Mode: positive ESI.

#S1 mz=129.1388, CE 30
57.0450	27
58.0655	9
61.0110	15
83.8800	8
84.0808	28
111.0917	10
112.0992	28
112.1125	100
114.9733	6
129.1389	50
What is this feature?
Ion C7H17N2+, likely [M+H]+ of C7H16N2; structure open. Elutes at 12.3 min.
Fragment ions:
57.0450: C2H5N2+
58.0655: C3H8N+
84.0808: C5H10N+
112.1125: C7H14N+
129.1389: C7H17N2+ precursor

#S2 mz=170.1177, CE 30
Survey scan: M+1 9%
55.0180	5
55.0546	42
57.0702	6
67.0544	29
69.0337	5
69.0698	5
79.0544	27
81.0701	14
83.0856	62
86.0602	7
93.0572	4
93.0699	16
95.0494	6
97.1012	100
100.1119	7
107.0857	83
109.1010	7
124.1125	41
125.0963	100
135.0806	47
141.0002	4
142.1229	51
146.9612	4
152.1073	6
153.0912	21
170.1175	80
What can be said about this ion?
The ion is C9H16NO2+. Elutes at 12.4 min.
Fragment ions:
55.0180: C3H3O+
55.0546: C4H7+
57.0702: C4H9+
67.0544: C5H7+
69.0337: C4H5O+
69.0698: C5H9+
79.0544: C6H7+
81.0701: C6H9+
83.0856: C6H11+
86.0602: C4H8NO+
93.0699: C7H9+
95.0494: C6H7O+
97.1012: C7H13+
100.1119: C6H14N+
107.0857: C8H11+
109.1010: C8H13+
124.1125: C8H14N+
125.0963: C8H13O+
135.0806: C9H11O+
142.1229: C8H16NO+
152.1073: C9H14NO+
153.0912: C9H13O2+
170.1175: C9H16NO2+ precursor

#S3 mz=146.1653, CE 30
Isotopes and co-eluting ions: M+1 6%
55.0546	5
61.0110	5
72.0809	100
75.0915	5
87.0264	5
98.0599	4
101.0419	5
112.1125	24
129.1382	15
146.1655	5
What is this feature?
[M+H]+, C7H19N3, NCCCCNCCCN, spermidine [level 2]. Elutes at 12.4 min.
Fragment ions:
55.0546: C4H7+
72.0809: C4H10N+ from *CCCCN
75.0915: C3H11N2+
129.1382: C7H17N2+
146.1655: C7H20N3+ precursor

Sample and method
Species: Arabidopsis thaliana
Acquired on: Thermo Q Exactive HF hybrid Orbitrap
Sample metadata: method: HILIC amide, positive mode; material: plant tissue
Data set: Arabidopsis Nit1 knockout metabolomics
